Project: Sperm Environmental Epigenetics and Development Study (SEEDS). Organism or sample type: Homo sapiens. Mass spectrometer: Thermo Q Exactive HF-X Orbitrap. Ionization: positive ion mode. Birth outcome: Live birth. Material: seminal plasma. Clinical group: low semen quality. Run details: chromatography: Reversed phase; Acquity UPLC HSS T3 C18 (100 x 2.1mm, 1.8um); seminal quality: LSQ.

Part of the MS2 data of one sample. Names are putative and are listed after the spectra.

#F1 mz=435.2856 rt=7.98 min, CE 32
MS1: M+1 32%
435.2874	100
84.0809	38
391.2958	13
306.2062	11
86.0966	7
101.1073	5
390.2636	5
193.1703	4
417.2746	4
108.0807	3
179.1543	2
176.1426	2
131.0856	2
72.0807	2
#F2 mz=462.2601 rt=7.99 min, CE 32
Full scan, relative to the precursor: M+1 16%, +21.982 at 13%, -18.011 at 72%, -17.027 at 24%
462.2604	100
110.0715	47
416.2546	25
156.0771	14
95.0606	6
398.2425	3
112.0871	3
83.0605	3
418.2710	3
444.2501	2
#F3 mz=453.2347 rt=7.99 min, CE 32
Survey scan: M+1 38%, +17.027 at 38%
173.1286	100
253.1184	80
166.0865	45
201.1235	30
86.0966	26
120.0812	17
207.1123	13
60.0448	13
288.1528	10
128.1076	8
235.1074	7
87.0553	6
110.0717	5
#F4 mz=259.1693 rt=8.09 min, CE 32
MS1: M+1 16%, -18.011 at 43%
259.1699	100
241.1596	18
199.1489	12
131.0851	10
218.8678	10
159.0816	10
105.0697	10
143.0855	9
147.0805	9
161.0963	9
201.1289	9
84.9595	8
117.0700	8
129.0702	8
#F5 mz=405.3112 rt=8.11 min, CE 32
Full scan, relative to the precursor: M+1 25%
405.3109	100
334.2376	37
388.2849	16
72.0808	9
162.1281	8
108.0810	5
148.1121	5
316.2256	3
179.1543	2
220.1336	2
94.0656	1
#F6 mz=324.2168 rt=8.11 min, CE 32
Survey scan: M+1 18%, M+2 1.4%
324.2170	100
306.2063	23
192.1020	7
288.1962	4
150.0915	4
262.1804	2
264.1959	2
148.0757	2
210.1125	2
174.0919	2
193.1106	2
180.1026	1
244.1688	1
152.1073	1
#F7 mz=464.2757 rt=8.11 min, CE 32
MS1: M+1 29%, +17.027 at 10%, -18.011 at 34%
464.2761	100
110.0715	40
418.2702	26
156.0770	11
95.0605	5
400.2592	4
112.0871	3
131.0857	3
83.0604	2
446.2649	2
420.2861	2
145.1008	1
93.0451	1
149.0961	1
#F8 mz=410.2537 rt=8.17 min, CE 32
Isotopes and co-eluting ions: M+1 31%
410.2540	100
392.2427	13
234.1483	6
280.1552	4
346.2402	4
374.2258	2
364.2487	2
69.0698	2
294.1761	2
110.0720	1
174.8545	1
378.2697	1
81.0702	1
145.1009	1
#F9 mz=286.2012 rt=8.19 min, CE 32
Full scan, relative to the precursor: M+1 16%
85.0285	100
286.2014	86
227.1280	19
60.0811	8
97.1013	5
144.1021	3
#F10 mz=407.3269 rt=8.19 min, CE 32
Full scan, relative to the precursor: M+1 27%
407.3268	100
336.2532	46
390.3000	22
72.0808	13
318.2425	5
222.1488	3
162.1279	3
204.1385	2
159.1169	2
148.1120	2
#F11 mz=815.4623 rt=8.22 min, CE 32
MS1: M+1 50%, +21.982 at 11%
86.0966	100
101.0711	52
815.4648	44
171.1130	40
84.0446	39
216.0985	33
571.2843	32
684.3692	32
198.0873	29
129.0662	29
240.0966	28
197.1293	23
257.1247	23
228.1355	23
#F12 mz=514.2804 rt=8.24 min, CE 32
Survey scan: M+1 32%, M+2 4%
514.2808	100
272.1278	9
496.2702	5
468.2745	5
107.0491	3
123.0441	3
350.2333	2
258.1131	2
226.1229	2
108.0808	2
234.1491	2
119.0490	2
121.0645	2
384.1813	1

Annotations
F1 (435.2856): Ion formula probably C24H39N2O5+. Another ion of the same compound would help confirm this.
Peak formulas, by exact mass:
m/z 72.0807 C4H10N+
m/z 84.0809 C5H10N+
m/z 86.0966 C5H12N+
m/z 101.1073 C5H13N2+
m/z 108.0807 C7H10N+
m/z 131.0856 C10H11+
m/z 179.1543 C11H19N2+
m/z 193.1703 C12H21N2+
m/z 306.2062 C18H28NO3+
m/z 390.2636 C23H36NO4+ (loss of CH3NO)
m/z 391.2958 C23H39N2O3+ (loss of CO2)
m/z 417.2746 C24H37N2O4+ (loss of H2O)
m/z 435.2874 C24H39N2O5+ (precursor)
F2 (462.2601): The ion is C24H36N3O6+.
Peak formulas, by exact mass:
m/z 83.0605 C4H7N2+
m/z 95.0606 C5H7N2+
m/z 110.0715 C5H8N3+
m/z 112.0871 C5H10N3+
m/z 156.0771 C6H10N3O2+
m/z 416.2546 C23H34N3O4+ (loss of CH2O2)
m/z 418.2710 C23H36N3O4+ (loss of CO2)
m/z 444.2501 C24H34N3O5+ (loss of H2O)
m/z 462.2604 C24H36N3O6+ (precursor)
F3 (453.2347): Likely formula C21H32N4O7 ([M+H]+, ion C21H33N4O7+). Likely class: Polypeptides.
Peak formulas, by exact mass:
m/z 60.0448 C2H6NO+
m/z 86.0966 C5H12N+
m/z 87.0553 C3H7N2O+
m/z 110.0717 C5H8N3+
m/z 120.0812 C8H10N+
m/z 128.1076 C7H14NO+
m/z 166.0865 C9H12NO2+
m/z 173.1286 C8H17N2O2+
m/z 201.1235 C9H17N2O3+
m/z 207.1123 C11H15N2O2+
m/z 235.1074 C12H15N2O3+
m/z 253.1184 C12H17N2O4+
Structure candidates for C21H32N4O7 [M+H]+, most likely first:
CCC(C)C(NC(=O)C(N)CO)C(=O)NC(CO)C(=O)NC(Cc1ccccc1)C(=O)O (in silico), p=15%
CC(C)CC(NC(=O)C(N)CO)C(=O)NC(CO)C(=O)NC(Cc1ccccc1)C(=O)O (in silico), p=3%
something else, p=82%
F4 (259.1693): The ion is C17H23O2+.
Peak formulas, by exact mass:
m/z 105.0697 C8H9+
m/z 117.0700 C9H9+
m/z 129.0702 C10H9+
m/z 131.0851 C10H11+
m/z 143.0855 C11H11+
m/z 147.0805 C10H11O+
m/z 159.0816 C11H11O+
m/z 161.0963 C11H13O+ (loss of C6H10O)
m/z 199.1489 C15H19+ (loss of C2H4O2)
m/z 241.1596 C17H21O+ (loss of H2O)
m/z 259.1699 C17H23O2+ (precursor)
F5 (405.3112): The ion is C24H41N2O3+.
Peak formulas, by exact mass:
m/z 72.0808 C4H10N+
m/z 108.0810 C7H10N+
m/z 148.1121 C10H14N+
m/z 162.1281 C11H16N+
m/z 179.1543 C11H19N2+
m/z 220.1336 C13H18NO2+
m/z 334.2376 C20H32NO3+ (loss of C4H9N)
m/z 388.2849 C24H38NO3+ (loss of NH3)
m/z 405.3109 C24H41N2O3+ (precursor)
F6 (324.2168): The ion is C18H30NO4+.
Peak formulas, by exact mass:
m/z 148.0757 C9H10NO+
m/z 150.0915 C9H12NO+
m/z 152.1073 C9H14NO+
m/z 174.0919 C11H12NO+
m/z 180.1026 C10H14NO2+
m/z 192.1020 C11H14NO2+
m/z 210.1125 C11H16NO3+
m/z 262.1804 C16H24NO2+ (loss of C2H6O2)
m/z 264.1959 C16H26NO2+ (loss of C2H4O2)
m/z 288.1962 C18H26NO2+ (loss of 2 H2O)
m/z 306.2063 C18H28NO3+ (loss of H2O)
m/z 324.2170 C18H30NO4+ (precursor)
F7 (464.2757): The ion is C24H38N3O6+.
Peak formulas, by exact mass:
m/z 83.0604 C4H7N2+
m/z 95.0605 C5H7N2+
m/z 110.0715 C5H8N3+
m/z 112.0871 C5H10N3+
m/z 131.0857 C10H11+
m/z 156.0770 C6H10N3O2+
m/z 400.2592 C23H34N3O3+ (loss of CH2O2 + H2O)
m/z 418.2702 C23H36N3O4+ (loss of CH2O2)
m/z 420.2861 C23H38N3O4+ (loss of CO2)
m/z 446.2649 C24H36N3O5+ (loss of H2O)
m/z 464.2761 C24H38N3O6+ (precursor)
F8 (410.2537): The ion is C22H36NO6+.
Peak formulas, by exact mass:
m/z 69.0698 C5H9+
m/z 81.0702 C6H9+
m/z 145.1009 C11H13+
m/z 234.1483 C14H20NO2+
m/z 280.1552 C15H22NO4+
m/z 364.2487 C21H34NO4+ (loss of CH2O2)
m/z 392.2427 C22H34NO5+ (loss of H2O)
m/z 410.2540 C22H36NO6+ (precursor)
F9 (286.2012): The ion is C15H28NO4+. Likely class: Fatty Acyls.
Peak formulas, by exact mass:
m/z 60.0811 C3H10N+
m/z 85.0285 C4H5O2+
m/z 97.1013 C7H13+
m/z 227.1280 C12H19O4+ (loss of C3H9N)
m/z 286.2014 C15H28NO4+ (precursor)
F10 (407.3269): The ion is C24H43N2O3+.
Peak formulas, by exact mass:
m/z 72.0808 C4H10N+
m/z 162.1279 C11H16N+
m/z 222.1488 C13H20NO2+
m/z 318.2425 C20H32NO2+ (loss of C4H11NO)
m/z 336.2532 C20H34NO3+ (loss of C4H9N)
m/z 390.3000 C24H40NO3+ (loss of NH3)
m/z 407.3268 C24H43N2O3+ (precursor)
F11 (815.4623): Likely formula C35H62N10O12 ([M+H]+, ion C35H63N10O12+).
Peak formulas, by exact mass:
m/z 84.0446 C4H6NO+
m/z 86.0966 C5H12N+
m/z 101.0711 C4H9N2O+
m/z 129.0662 C5H9N2O2+
m/z 171.1130 C8H15N2O2+
m/z 197.1293 C10H17N2O2+
m/z 198.0873 C8H12N3O3+
m/z 216.0985 C8H14N3O4+
m/z 240.0966 C8H12N6O3+•
m/z 257.1247 C10H17N4O4+
m/z 571.2843 C23H39N8O9+
m/z 815.4648 C35H63N10O12+ (precursor)
F12 (514.2804): The ion is C29H40NO7+.
Peak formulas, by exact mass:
m/z 107.0491 C7H7O+
m/z 108.0808 C7H10N+
m/z 119.0490 C8H7O+
m/z 121.0645 C8H9O+
m/z 123.0441 C7H7O2+
m/z 226.1229 C15H16NO+
m/z 234.1491 C14H20NO2+
m/z 258.1131 C15H16NO3+
m/z 272.1278 C16H18NO3+
m/z 350.2333 C20H32NO4+
m/z 384.1813 C22H26NO5+
m/z 468.2745 C28H38NO5+ (loss of CH2O2)
m/z 496.2702 C29H38NO6+ (loss of H2O)
m/z 514.2808 C29H40NO7+ (precursor)
